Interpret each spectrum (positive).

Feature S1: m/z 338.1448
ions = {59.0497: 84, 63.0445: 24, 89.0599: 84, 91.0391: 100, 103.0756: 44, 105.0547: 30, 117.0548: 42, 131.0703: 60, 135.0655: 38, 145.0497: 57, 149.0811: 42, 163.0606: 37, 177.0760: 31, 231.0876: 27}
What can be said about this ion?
Ion formula C13H24NO9+; adduct and structure open. Class: Carboxylic acids and derivatives. It comes off at 6.4 min.
Fragment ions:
m/z 59.0497 C3H7O+
m/z 63.0445 C2H7O2+
m/z 89.0599 C4H9O2+
m/z 91.0391 C3H7O3+
m/z 103.0756 C5H11O2+
m/z 105.0547 C4H9O3+
m/z 117.0548 C5H9O3+
m/z 131.0703 C6H11O3+
m/z 135.0655 C5H11O4+
m/z 145.0497 C6H9O4+
m/z 149.0811 C6H13O4+
m/z 163.0606 C6H11O5+
m/z 177.0760 C7H13O5+

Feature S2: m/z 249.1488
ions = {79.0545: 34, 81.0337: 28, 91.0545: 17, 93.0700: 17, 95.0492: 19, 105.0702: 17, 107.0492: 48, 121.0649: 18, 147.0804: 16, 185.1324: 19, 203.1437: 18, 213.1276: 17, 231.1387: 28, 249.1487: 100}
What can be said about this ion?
Ion formula C15H21O3+; adduct and structure open. It comes off at 6.4 min.
Fragment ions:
m/z 79.0545 C6H7+
m/z 81.0337 C5H5O+
m/z 91.0545 C7H7+
m/z 93.0700 C7H9+
m/z 95.0492 C6H7O+
m/z 105.0702 C8H9+
m/z 107.0492 C7H7O+
m/z 121.0649 C8H9O+
m/z 147.0804 C10H11O+
m/z 185.1324 C14H17+ loss of CH2O2 + H2O
m/z 203.1437 C14H19O+ loss of CH2O2
m/z 213.1276 C15H17O+ loss of 2 H2O
m/z 231.1387 C15H19O2+ loss of H2O
m/z 249.1487 C15H21O3+ (precursor)

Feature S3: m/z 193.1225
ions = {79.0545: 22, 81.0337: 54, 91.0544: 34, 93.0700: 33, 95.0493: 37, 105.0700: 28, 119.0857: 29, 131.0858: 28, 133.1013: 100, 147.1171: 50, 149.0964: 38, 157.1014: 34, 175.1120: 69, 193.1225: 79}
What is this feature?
Ion formula C12H17O2+; adduct and structure open. It comes off at 6.4 min.
Fragment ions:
m/z 79.0545 C6H7+
m/z 81.0337 C5H5O+
m/z 91.0544 C7H7+
m/z 93.0700 C7H9+
m/z 95.0493 C6H7O+ loss of C6H10O
m/z 105.0700 C8H9+ loss of C4H8O2
m/z 119.0857 C9H11+ loss of C3H6O2
m/z 131.0858 C10H11+ loss of C2H6O2
m/z 147.1171 C11H15+ loss of CH2O2
m/z 149.0964 C10H13O+ loss of C2H4O
m/z 157.1014 C12H13+ loss of 2 H2O
m/z 175.1120 C12H15O+ loss of H2O
m/z 193.1225 C12H17O2+ (precursor)

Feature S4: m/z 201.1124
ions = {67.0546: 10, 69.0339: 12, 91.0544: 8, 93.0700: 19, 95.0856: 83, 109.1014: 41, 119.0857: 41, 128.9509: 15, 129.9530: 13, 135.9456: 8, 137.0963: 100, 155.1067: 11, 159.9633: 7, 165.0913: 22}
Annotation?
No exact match. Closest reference: Azelaic acid, O=C(O)CCCCCCCC(=O)O ([M+H]+ 189.1121), shifted by +12.0000 (+C). (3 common, 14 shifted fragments) That gives C10H16O4 ([M+H]+). The link is tentative. It comes off at 6.5 min.
Fragment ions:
m/z 67.0546 C5H7+
m/z 69.0339 C4H5O+
m/z 91.0544 C7H7+
m/z 93.0700 C7H9+
m/z 95.0856 C7H11+
m/z 109.1014 C8H13+ loss of C2H4O4
m/z 119.0857 C9H11+ loss of CH6O4
m/z 137.0963 C9H13O+ loss of CH2O2 + H2O
m/z 155.1067 C9H15O2+ loss of CH2O2
m/z 165.0913 C10H13O2+ loss of 2 H2O

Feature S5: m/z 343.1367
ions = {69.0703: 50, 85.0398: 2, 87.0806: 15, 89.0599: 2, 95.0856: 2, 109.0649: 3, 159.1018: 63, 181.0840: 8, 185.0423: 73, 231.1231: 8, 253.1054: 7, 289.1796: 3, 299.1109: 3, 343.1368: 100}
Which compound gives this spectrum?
C14H24NaO8+; most likely C14H24O8 as [M+Na]+. No structure assigned. It comes off at 6.5 min.
Fragment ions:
m/z 69.0703 C5H9+
m/z 87.0806 C5H11O+
m/z 159.1018 C8H15O3+
m/z 181.0840 C8H14NaO3+
m/z 185.0423 C6H10NaO5+
m/z 231.1231 C11H19O5+
m/z 253.1054 C11H18NaO5+ loss of C3H6O3
m/z 299.1109 C12H20NaO7+ loss of C2H4O
m/z 343.1368 C14H24NaO8+ (precursor)

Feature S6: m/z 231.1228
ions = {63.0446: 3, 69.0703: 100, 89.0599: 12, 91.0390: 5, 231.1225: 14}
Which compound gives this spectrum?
Ion formula C11H19O5+; adduct and structure open. It comes off at 6.5 min.
Fragment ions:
m/z 69.0703 C5H9+
m/z 89.0599 C4H9O2+
m/z 91.0390 C3H7O3+
m/z 231.1225 C11H19O5+ (precursor)

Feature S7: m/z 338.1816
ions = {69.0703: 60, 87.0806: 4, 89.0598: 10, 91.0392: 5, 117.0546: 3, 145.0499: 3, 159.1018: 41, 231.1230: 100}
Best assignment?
C14H28NO8+; most likely C14H24O8 as [M+NH4]+. No structure assigned. It comes off at 6.5 min.
Fragment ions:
m/z 69.0703 C5H9+
m/z 89.0598 C4H9O2+
m/z 91.0392 C3H7O3+
m/z 159.1018 C8H15O3+
m/z 231.1230 C11H19O5+

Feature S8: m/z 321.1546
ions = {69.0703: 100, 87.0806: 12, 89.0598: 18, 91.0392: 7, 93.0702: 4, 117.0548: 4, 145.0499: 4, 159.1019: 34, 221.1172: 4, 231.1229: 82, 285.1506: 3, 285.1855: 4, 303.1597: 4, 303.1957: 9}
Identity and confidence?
Ion formula C14H25O8+; adduct and structure open. This ion alone may not settle the call. It comes off at 6.6 min.
Fragment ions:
m/z 69.0703 C5H9+
m/z 87.0806 C5H11O+
m/z 89.0598 C4H9O2+
m/z 91.0392 C3H7O3+
m/z 145.0499 C6H9O4+
m/z 159.1019 C8H15O3+
m/z 231.1229 C11H19O5+ loss of C3H6O3

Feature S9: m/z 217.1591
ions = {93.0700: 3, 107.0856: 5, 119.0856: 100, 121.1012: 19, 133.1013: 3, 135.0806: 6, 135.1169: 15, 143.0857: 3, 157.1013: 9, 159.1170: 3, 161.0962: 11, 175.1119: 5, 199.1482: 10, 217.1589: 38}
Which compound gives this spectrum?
Ion formula C15H21O+; adduct and structure open. It comes off at 6.6 min.
Fragment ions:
m/z 107.0856 C8H11+
m/z 119.0856 C9H11+ loss of C6H10O
m/z 135.0806 C9H11O+ loss of C6H10
m/z 157.1013 C12H13+ loss of C3H8O
m/z 161.0962 C11H13O+ loss of C4H8
m/z 175.1119 C12H15O+ loss of C3H6
m/z 199.1482 C15H19+ loss of H2O
m/z 217.1589 C15H21O+ (precursor)

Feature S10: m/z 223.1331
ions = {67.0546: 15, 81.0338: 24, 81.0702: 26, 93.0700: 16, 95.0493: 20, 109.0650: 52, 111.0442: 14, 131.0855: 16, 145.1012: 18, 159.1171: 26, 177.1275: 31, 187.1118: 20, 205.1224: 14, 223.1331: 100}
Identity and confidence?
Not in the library, but it fragments like Rupestonic acid (C=C(C(=O)O)C1CCC(C)C2CC(=O)C(C)=C2C1) offset by -26.0157 = -C2H2. (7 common, 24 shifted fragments) Ion C13H19O3+, neutral C13H18O3. Treat the relationship as a lead only. It comes off at 6.6 min.
Fragment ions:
m/z 67.0546 C5H7+
m/z 81.0702 C6H9+
m/z 93.0700 C7H9+
m/z 95.0493 C6H7O+
m/z 109.0650 C7H9O+
m/z 131.0855 C10H11+ loss of C3H8O3
m/z 145.1012 C11H13+ loss of C2H6O3
m/z 159.1171 C12H15+ loss of CH2O2 + H2O
m/z 177.1275 C12H17O+ loss of CH2O2
m/z 187.1118 C13H15O+ loss of 2 H2O
m/z 205.1224 C13H17O2+ loss of H2O
m/z 223.1331 C13H19O3+ (precursor)

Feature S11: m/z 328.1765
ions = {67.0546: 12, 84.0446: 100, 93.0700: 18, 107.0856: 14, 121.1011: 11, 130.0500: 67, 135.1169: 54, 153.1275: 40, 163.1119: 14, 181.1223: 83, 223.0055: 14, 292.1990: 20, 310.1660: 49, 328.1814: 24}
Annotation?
Ion formula probably C16H26NO6+. It comes off at 6.6 min.
Fragment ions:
m/z 67.0546 C5H7+
m/z 84.0446 C4H6NO+
m/z 93.0700 C7H9+
m/z 107.0856 C8H11+
m/z 130.0500 C5H8NO3+
m/z 153.1275 C10H17O+
m/z 163.1119 C11H15O+
m/z 181.1223 C11H17O2+
m/z 310.1660 C16H24NO5+ loss of H2O

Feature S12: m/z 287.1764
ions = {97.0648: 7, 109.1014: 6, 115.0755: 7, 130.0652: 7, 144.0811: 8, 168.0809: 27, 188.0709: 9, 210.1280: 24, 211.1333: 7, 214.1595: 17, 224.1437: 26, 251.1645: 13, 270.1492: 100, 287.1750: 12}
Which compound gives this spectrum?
Ion formula C17H23N2O2+; adduct and structure open. It comes off at 6.6 min.
Possible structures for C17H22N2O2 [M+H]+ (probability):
CCCCCC1NC(C(=O)O)Cc2c1[nH]c1ccccc21, p=10%
not listed, p=90%
Fragment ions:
m/z 97.0648 C6H9O+
m/z 109.1014 C8H13+
m/z 115.0755 C6H11O2+
m/z 130.0652 C9H8N+
m/z 144.0811 C10H10N+
m/z 168.0809 C12H10N+
m/z 188.0709 C11H10NO2+ loss of C6H13N
m/z 210.1280 C15H16N+ loss of C2H7NO2
m/z 214.1595 C15H20N+ loss of C2H3NO2
m/z 224.1437 C16H18N+ loss of CH5NO2
m/z 270.1492 C17H20NO2+ loss of NH3
m/z 287.1750 C17H23N2O2+ (precursor)

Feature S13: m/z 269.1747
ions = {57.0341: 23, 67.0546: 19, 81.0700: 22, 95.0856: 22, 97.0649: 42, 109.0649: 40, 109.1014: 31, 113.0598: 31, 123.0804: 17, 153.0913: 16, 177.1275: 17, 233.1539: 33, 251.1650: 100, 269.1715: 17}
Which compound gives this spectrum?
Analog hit: FA 18:2;O3 | [M+H-H2O]+ | delta -42.0470 | -C3H6. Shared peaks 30, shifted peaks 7. That gives C15H25O4+. Treat the relationship as a lead only. It comes off at 6.6 min.
Fragment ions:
m/z 67.0546 C5H7+
m/z 81.0700 C6H9+
m/z 95.0856 C7H11+
m/z 97.0649 C6H9O+
m/z 109.0649 C7H9O+
m/z 109.1014 C8H13+
m/z 123.0804 C8H11O+
m/z 153.0913 C9H13O2+
m/z 177.1275 C12H17O+ loss of C3H8O3
m/z 233.1539 C15H21O2+ loss of 2 H2O
m/z 251.1650 C15H23O3+ loss of H2O

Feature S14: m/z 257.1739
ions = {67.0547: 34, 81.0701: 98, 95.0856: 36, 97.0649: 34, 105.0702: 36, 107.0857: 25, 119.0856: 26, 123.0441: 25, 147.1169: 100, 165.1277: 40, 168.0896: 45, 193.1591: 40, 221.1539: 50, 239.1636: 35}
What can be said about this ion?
C14H25O4+; most likely C14H24O4 as [M+H]+. No structure assigned. It comes off at 6.7 min.
Fragment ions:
m/z 67.0547 C5H7+
m/z 81.0701 C6H9+
m/z 95.0856 C7H11+
m/z 97.0649 C6H9O+
m/z 105.0702 C8H9+
m/z 107.0857 C8H11+
m/z 119.0856 C9H11+
m/z 123.0441 C7H7O2+
m/z 147.1169 C11H15+
m/z 165.1277 C11H17O+ loss of C3H8O3
m/z 193.1591 C13H21O+ loss of CH2O2 + H2O
m/z 221.1539 C14H21O2+ loss of 2 H2O
m/z 239.1636 C14H23O3+ loss of H2O

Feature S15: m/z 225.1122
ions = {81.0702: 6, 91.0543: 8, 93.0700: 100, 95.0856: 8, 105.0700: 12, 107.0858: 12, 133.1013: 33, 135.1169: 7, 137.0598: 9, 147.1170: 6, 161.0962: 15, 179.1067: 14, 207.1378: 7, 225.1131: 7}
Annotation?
Ion formula C12H17O4+; adduct and structure open. It comes off at 6.8 min.
Fragment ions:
m/z 81.0702 C6H9+
m/z 91.0543 C7H7+
m/z 93.0700 C7H9+
m/z 95.0856 C7H11+
m/z 105.0700 C8H9+
m/z 107.0858 C8H11+
m/z 137.0598 C8H9O2+ loss of C4H8O2
m/z 147.1170 C11H15+ loss of CH2O4
m/z 161.0962 C11H13O+ loss of CH2O2 + H2O
m/z 179.1067 C11H15O2+ loss of CH2O2
m/z 225.1131 C12H17O4+ (precursor)

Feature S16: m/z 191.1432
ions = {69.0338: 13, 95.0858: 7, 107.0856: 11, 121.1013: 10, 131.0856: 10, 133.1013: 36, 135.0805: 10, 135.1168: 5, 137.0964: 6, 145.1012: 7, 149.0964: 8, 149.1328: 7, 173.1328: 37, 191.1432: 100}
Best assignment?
Ion formula C13H19O+; adduct and structure open. It comes off at 6.8 min.
Fragment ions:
m/z 69.0338 C4H5O+
m/z 95.0858 C7H11+ loss of C6H8O
m/z 107.0856 C8H11+ loss of C5H8O
m/z 131.0856 C10H11+ loss of C3H8O
m/z 135.0805 C9H11O+ loss of C4H8
m/z 137.0964 C9H13O+ loss of C4H6
m/z 145.1012 C11H13+ loss of C2H6O
m/z 149.0964 C10H13O+ loss of C3H6
m/z 149.1328 C11H17+ loss of C2H2O
m/z 173.1328 C13H17+ loss of H2O
m/z 191.1432 C13H19O+ (precursor)

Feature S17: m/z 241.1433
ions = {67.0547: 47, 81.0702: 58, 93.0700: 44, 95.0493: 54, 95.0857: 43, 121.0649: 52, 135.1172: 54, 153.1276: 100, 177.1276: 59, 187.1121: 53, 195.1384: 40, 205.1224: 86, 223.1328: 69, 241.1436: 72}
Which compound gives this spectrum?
C13H21O4+; most likely C13H20O4 as [M+H]+. No structure assigned. It comes off at 6.8 min.
Fragment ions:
m/z 67.0547 C5H7+
m/z 81.0702 C6H9+
m/z 93.0700 C7H9+
m/z 95.0493 C6H7O+
m/z 95.0857 C7H11+
m/z 121.0649 C8H9O+
m/z 153.1276 C10H17O+ loss of C3H4O3
m/z 177.1276 C12H17O+ loss of CH2O2 + H2O
m/z 187.1121 C13H15O+ loss of 3 H2O
m/z 195.1384 C12H19O2+ loss of CH2O2
m/z 205.1224 C13H17O2+ loss of 2 H2O
m/z 223.1328 C13H19O3+ loss of H2O
m/z 241.1436 C13H21O4+ (precursor)

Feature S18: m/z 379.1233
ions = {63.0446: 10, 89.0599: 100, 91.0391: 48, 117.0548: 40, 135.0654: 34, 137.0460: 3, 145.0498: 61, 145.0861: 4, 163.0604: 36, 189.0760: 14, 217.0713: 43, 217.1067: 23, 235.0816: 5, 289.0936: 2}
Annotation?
Ion formula probably C15H23O11+. It comes off at 6.8 min.
Fragment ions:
m/z 63.0446 C2H7O2+
m/z 89.0599 C4H9O2+
m/z 91.0391 C3H7O3+
m/z 117.0548 C5H9O3+
m/z 135.0654 C5H11O4+
m/z 145.0498 C6H9O4+
m/z 145.0861 C7H13O3+
m/z 163.0604 C6H11O5+
m/z 189.0760 C8H13O5+
m/z 217.0713 C9H13O6+
m/z 217.1067 C10H17O5+
m/z 235.0816 C9H15O7+

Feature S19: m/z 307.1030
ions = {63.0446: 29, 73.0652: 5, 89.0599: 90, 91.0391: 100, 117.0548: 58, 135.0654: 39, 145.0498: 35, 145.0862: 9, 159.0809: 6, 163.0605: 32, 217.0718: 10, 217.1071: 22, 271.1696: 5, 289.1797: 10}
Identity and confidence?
Ion formula C12H19O9+; adduct and structure open. Class: Carboxylic acids and derivatives. It comes off at 6.9 min.
Fragment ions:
m/z 63.0446 C2H7O2+
m/z 73.0652 C4H9O+
m/z 89.0599 C4H9O2+
m/z 91.0391 C3H7O3+
m/z 117.0548 C5H9O3+
m/z 135.0654 C5H11O4+
m/z 145.0498 C6H9O4+
m/z 145.0862 C7H13O3+
m/z 159.0809 C11H11O+
m/z 163.0605 C6H11O5+
m/z 217.0718 C9H13O6+ loss of C3H6O3
m/z 217.1071 C10H17O5+ loss of C2H2O4

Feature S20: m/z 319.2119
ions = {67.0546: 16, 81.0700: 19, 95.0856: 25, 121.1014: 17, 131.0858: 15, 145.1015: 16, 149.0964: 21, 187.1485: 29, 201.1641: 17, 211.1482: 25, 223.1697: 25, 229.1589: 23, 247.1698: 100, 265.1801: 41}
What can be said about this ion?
C16H31O6+; most likely C16H30O6 as [M+H]+. No structure assigned. It comes off at 6.9 min.
Possible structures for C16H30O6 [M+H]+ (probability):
7,8-dihydroxyhexadecanedioic acid, O=C(O)CCCCCCCC(O)C(O)CCCCCC(=O)O, p=21%
O=C(O)CC(O)CCCCCCCCCCC(O)CC(=O)O (in silico), p=10%
not listed, p=69%
Fragment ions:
m/z 67.0546 C5H7+
m/z 81.0700 C6H9+
m/z 95.0856 C7H11+
m/z 131.0858 C10H11+
m/z 145.1015 C11H13+
m/z 149.0964 C10H13O+
m/z 187.1485 C14H19+
m/z 201.1641 C15H21+
m/z 223.1697 C14H23O2+ loss of C2H8O4
m/z 229.1589 C16H21O+ loss of H10O5
m/z 247.1698 C16H23O2+ loss of H8O4
m/z 265.1801 C16H25O3+ loss of 3 H2O

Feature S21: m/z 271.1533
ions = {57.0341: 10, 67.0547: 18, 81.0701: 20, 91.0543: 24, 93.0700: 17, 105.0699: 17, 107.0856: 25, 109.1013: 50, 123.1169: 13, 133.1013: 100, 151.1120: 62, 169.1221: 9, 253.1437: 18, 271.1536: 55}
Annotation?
Ion formula C14H23O5+; adduct and structure open. It comes off at 6.9 min.
Fragment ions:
m/z 57.0341 C3H5O+
m/z 67.0547 C5H7+
m/z 81.0701 C6H9+
m/z 91.0543 C7H7+
m/z 93.0700 C7H9+
m/z 105.0699 C8H9+
m/z 107.0856 C8H11+
m/z 109.1013 C8H13+
m/z 123.1169 C9H15+
m/z 151.1120 C10H15O+
m/z 169.1221 C10H17O2+
m/z 253.1437 C14H21O4+ loss of H2O
m/z 271.1536 C14H23O5+ (precursor)

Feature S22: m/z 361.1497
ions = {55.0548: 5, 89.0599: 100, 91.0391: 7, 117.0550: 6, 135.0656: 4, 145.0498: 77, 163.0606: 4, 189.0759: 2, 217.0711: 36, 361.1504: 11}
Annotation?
Ion formula probably C16H25O9+. It comes off at 7.0 min.
Fragment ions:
m/z 55.0548 C4H7+
m/z 89.0599 C4H9O2+
m/z 91.0391 C3H7O3+
m/z 117.0550 C5H9O3+
m/z 145.0498 C6H9O4+
m/z 217.0711 C9H13O6+
m/z 361.1504 C16H25O9+ (precursor)

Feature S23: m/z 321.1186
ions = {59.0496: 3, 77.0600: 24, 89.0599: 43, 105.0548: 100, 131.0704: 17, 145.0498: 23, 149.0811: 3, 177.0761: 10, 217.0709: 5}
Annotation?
Ion formula probably C13H21O9+. It comes off at 7.1 min.
Fragment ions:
m/z 77.0600 C3H9O2+
m/z 89.0599 C4H9O2+
m/z 105.0548 C4H9O3+
m/z 131.0704 C6H11O3+
m/z 145.0498 C6H9O4+
m/z 177.0761 C7H13O5+
m/z 217.0709 C9H13O6+

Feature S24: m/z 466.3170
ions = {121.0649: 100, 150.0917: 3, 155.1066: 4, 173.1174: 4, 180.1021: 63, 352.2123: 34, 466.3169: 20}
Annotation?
Ion formula probably C26H44NO6+. It comes off at 7.1 min.
Fragment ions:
m/z 121.0649 C8H9O+
m/z 180.1021 C10H14NO2+
m/z 352.2123 C19H30NO5+
m/z 466.3169 C26H44NO6+ (precursor)

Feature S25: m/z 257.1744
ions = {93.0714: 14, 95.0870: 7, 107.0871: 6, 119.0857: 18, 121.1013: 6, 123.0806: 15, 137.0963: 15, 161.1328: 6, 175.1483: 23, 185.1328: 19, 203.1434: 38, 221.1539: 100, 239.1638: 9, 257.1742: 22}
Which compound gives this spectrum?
Ion formula C14H25O4+; adduct and structure open. It comes off at 7.1 min.
Fragment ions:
m/z 119.0857 C9H11+
m/z 123.0806 C8H11O+
m/z 137.0963 C9H13O+
m/z 161.1328 C12H17+ loss of C2H8O4
m/z 175.1483 C13H19+ loss of CH6O4
m/z 185.1328 C14H17+ loss of H8O4
m/z 203.1434 C14H19O+ loss of 3 H2O
m/z 221.1539 C14H21O2+ loss of 2 H2O
m/z 239.1638 C14H23O3+ loss of H2O
m/z 257.1742 C14H25O4+ (precursor)

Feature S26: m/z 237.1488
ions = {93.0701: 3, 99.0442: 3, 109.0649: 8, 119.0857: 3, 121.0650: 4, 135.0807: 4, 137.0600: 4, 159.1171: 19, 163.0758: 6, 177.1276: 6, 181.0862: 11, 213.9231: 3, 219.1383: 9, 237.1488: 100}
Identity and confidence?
C14H21O3+; most likely C14H20O3 as [M+H]+. No structure assigned. It comes off at 7.1 min.
Fragment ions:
m/z 93.0701 C7H9+
m/z 99.0442 C5H7O2+
m/z 109.0649 C7H9O+
m/z 119.0857 C9H11+
m/z 121.0650 C8H9O+
m/z 135.0807 C9H11O+
m/z 137.0600 C8H9O2+
m/z 159.1171 C12H15+ loss of C2H6O3
m/z 163.0758 C10H11O2+ loss of C4H10O
m/z 177.1276 C12H17O+ loss of C2H4O2
m/z 181.0862 C10H13O3+ loss of C4H8
m/z 219.1383 C14H19O2+ loss of H2O
m/z 237.1488 C14H21O3+ (precursor)

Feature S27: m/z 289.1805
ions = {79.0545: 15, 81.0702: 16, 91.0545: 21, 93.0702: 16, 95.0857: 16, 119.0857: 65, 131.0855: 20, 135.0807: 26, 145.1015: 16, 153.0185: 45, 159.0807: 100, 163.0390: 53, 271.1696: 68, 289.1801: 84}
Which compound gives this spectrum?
Ion formula C18H25O3+; adduct and structure open. It comes off at 7.1 min.
Fragment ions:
m/z 79.0545 C6H7+
m/z 81.0702 C6H9+
m/z 91.0545 C7H7+
m/z 93.0702 C7H9+
m/z 95.0857 C7H11+
m/z 119.0857 C9H11+
m/z 131.0855 C10H11+
m/z 135.0807 C9H11O+
m/z 145.1015 C11H13+
m/z 159.0807 C11H11O+
m/z 163.0390 C9H7O3+
m/z 271.1696 C18H23O2+ loss of H2O
m/z 289.1801 C18H25O3+ (precursor)

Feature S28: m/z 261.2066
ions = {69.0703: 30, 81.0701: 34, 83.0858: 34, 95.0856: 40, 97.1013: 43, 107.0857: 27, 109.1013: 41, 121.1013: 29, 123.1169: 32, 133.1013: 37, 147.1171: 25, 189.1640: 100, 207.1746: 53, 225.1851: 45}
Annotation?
C14H29O4+; most likely C14H28O4 as [M+H]+. No structure assigned. It comes off at 7.2 min.
Fragment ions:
m/z 69.0703 C5H9+
m/z 81.0701 C6H9+
m/z 83.0858 C6H11+
m/z 95.0856 C7H11+
m/z 97.1013 C7H13+
m/z 107.0857 C8H11+
m/z 109.1013 C8H13+
m/z 123.1169 C9H15+
m/z 147.1171 C11H15+
m/z 189.1640 C14H21+ loss of H8O4
m/z 207.1746 C14H23O+ loss of 3 H2O
m/z 225.1851 C14H25O2+ loss of 2 H2O

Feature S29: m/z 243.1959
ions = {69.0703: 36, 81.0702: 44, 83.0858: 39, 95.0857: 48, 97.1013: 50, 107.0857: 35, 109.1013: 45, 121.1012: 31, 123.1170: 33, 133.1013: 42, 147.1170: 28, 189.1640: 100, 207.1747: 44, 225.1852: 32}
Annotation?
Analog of 16-hydroxypalmitic acid (O=C(O)CCCCCCCCCCCCCCCO); mass difference -30.0470, -C2H6. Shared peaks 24, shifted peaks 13. Likely C14H26O3, observed as [M+H]+. The scaffold is a hypothesis. It comes off at 7.2 min.
Fragment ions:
m/z 69.0703 C5H9+
m/z 81.0702 C6H9+
m/z 83.0858 C6H11+
m/z 95.0857 C7H11+
m/z 97.1013 C7H13+
m/z 107.0857 C8H11+
m/z 109.1013 C8H13+
m/z 123.1170 C9H15+
m/z 147.1170 C11H15+ loss of C3H12O3
m/z 189.1640 C14H21+ loss of 3 H2O
m/z 207.1747 C14H23O+ loss of 2 H2O
m/z 225.1852 C14H25O2+ loss of H2O

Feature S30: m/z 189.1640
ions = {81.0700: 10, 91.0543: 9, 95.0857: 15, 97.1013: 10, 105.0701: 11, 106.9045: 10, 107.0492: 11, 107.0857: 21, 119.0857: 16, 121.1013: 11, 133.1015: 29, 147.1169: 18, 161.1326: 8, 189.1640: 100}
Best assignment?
Ion formula C14H21+; adduct and structure open. It comes off at 7.2 min.
Fragment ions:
m/z 81.0700 C6H9+
m/z 91.0543 C7H7+ loss of C7H14
m/z 95.0857 C7H11+ loss of C7H10
m/z 97.1013 C7H13+ loss of C7H8
m/z 105.0701 C8H9+ loss of C6H12
m/z 107.0857 C8H11+ loss of C6H10
m/z 119.0857 C9H11+ loss of C5H10
m/z 147.1169 C11H15+ loss of C3H6
m/z 161.1326 C12H17+ loss of C2H4
m/z 189.1640 C14H21+ (precursor)

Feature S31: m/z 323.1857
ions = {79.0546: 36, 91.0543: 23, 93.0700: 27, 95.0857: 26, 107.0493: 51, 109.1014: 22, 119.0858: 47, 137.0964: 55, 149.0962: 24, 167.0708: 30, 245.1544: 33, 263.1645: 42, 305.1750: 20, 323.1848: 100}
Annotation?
Ion formula C18H27O5+; adduct and structure open. It comes off at 7.2 min.
Fragment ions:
m/z 79.0546 C6H7+
m/z 91.0543 C7H7+
m/z 93.0700 C7H9+
m/z 95.0857 C7H11+
m/z 107.0493 C7H7O+
m/z 109.1014 C8H13+
m/z 119.0858 C9H11+
m/z 137.0964 C9H13O+
m/z 149.0962 C10H13O+
m/z 167.0708 C9H11O3+
m/z 245.1544 C16H21O2+ loss of C2H6O3
m/z 263.1645 C16H23O3+ loss of C2H4O2
m/z 305.1750 C18H25O4+ loss of H2O
m/z 323.1848 C18H27O5+ (precursor)

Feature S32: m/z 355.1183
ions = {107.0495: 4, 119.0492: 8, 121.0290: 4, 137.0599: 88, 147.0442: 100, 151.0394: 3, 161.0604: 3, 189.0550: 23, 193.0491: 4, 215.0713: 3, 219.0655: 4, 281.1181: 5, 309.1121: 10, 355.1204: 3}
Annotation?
Ion formula C20H19O6+; adduct and structure open. It comes off at 7.3 min.
Fragment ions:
m/z 107.0495 C7H7O+
m/z 119.0492 C8H7O+
m/z 137.0599 C8H9O2+
m/z 147.0442 C9H7O2+
m/z 189.0550 C11H9O3+
m/z 219.0655 C12H11O4+
m/z 281.1181 C18H17O3+ loss of C2H2O3
m/z 309.1121 C19H17O4+ loss of CH2O2
m/z 355.1204 C20H19O6+ (precursor)

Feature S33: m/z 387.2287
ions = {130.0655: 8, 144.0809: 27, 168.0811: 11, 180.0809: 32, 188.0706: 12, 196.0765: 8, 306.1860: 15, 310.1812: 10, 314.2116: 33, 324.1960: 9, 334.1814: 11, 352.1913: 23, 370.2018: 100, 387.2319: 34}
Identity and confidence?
C22H31N2O4+; most likely C22H30N2O4 as [M+H]+. No structure assigned. It comes off at 7.3 min.
Possible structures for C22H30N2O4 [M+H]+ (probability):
CCOC(=O)CCCCCCCC1NC(C(=O)O)Cc2c1[nH]c1ccccc21 (in silico), p=16%
not listed, p=84%
Fragment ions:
m/z 130.0655 C9H8N+
m/z 144.0809 C10H10N+
m/z 168.0811 C12H10N+
m/z 180.0809 C13H10N+
m/z 188.0706 C11H10NO2+
m/z 196.0765 C13H10NO+
m/z 306.1860 C21H24NO+ loss of CH7NO3
m/z 310.1812 C20H24NO2+ loss of C2H7NO2
m/z 314.2116 C20H28NO2+ loss of C2H3NO2
m/z 324.1960 C21H26NO2+ loss of CH5NO2
m/z 334.1814 C22H24NO2+ loss of 2 H2O + NH3
m/z 352.1913 C22H26NO3+ loss of H2O + NH3
m/z 370.2018 C22H28NO4+ loss of NH3
m/z 387.2319 C22H31N2O4+ (precursor)

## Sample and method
Instrument: Q Exactive
This injection: method: reverse phase C18, positive ESI, Q Exactive; material: Pickles; extract: methanol-water 1:1
Title: Burger ingredients common human diet
